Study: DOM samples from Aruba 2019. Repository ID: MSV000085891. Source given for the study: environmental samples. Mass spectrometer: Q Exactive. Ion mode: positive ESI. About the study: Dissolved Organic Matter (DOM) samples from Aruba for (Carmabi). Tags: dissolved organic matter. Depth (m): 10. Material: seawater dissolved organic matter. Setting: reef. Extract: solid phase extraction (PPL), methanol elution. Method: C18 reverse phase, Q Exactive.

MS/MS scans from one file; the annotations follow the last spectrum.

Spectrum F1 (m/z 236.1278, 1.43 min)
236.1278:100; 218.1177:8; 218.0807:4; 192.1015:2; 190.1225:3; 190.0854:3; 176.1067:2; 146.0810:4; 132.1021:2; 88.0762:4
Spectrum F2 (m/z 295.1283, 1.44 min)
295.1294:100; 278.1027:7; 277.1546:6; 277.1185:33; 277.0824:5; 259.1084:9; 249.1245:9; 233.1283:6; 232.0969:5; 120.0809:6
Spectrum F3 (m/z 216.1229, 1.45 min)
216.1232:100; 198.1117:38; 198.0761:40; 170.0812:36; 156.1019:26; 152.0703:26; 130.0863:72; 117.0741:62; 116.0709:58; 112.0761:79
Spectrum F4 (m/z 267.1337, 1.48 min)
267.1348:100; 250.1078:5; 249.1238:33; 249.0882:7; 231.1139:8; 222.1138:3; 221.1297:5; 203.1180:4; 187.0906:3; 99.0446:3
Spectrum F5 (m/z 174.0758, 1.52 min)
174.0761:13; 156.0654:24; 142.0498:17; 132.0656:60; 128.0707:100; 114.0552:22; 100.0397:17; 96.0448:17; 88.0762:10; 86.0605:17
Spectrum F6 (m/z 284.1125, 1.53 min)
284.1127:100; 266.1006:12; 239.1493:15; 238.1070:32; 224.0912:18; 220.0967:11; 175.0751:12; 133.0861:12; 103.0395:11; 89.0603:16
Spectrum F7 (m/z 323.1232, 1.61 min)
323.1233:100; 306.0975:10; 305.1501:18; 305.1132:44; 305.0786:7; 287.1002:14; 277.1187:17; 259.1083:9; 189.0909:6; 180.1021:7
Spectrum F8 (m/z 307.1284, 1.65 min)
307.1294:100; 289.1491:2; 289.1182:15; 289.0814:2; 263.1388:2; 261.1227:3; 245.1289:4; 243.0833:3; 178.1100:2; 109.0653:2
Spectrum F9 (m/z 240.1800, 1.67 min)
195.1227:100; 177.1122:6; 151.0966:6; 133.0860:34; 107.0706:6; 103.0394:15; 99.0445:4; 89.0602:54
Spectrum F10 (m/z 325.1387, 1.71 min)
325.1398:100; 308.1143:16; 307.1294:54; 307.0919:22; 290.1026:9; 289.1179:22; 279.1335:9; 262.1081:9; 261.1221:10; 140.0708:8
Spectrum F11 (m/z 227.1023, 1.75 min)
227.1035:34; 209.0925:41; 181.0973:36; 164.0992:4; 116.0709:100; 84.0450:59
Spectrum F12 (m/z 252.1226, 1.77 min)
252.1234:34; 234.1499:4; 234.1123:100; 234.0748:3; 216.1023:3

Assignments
F1 (236.1278): Fragments: 218.1177 C13H16NO2+, 146.0810 C6H12NO3+, 88.0762 C4H10NO+. Ion formula C13H18NO3+; adduct and structure open.
F2 (295.1283): Ion formula C14H19N2O5+; adduct and structure open.
F3 (216.1229): C10H18NO4+; most likely C10H17NO4 as [M+H]+. No structure assigned.
F4 (267.1337): Peaks explained: 250.1078 C13H16NO4+, 249.1238 C13H17N2O3+, 231.1139 C13H15N2O2+, 221.1297 C12H17N2O2+. Ion formula C13H19N2O4+; adduct and structure open.
F5 (174.0758): Level 3: related to the [M+H]+ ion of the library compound, CC(CO)N1CC(O)CC1C(=O)O, with -CH4 (-16.0313 Da). That gives C7H11NO4 ([M+H]+). The link is tentative.
F6 (284.1125): C13H18NO6+; most likely C13H17NO6 as [M+H]+. No structure assigned.
F7 (323.1232): Peaks explained: 306.0975 C15H16NO6+, 305.1132 C15H17N2O5+, 277.1187 C14H17N2O4+, 259.1083 C14H15N2O3+. Ion formula C15H19N2O6+; adduct and structure open.
F8 (307.1284): Ion formula C15H19N2O5+; adduct and structure open.
F9 (240.1800): C10H26NO5+; most likely C10H22O5 as [M+NH4]+. No structure assigned. Class: Organooxygen compounds.
Chance of each structure for C10H22O5 [M+NH4]+: 3,6,9,12-Tetraoxatetradecan-1-ol, CCOCCOCCOCCOCCO 43%; not listed 57%
F10 (325.1387): Ion formula C15H21N2O6+; adduct and structure open.
F11 (227.1023): C10H15N2O4+; most likely C10H14N2O4 as [M+H]+. No structure assigned. Class: Carboxylic acids and derivatives.
F12 (252.1226): C13H18NO4+; most likely C13H17NO4 as [M+H]+. No structure assigned.
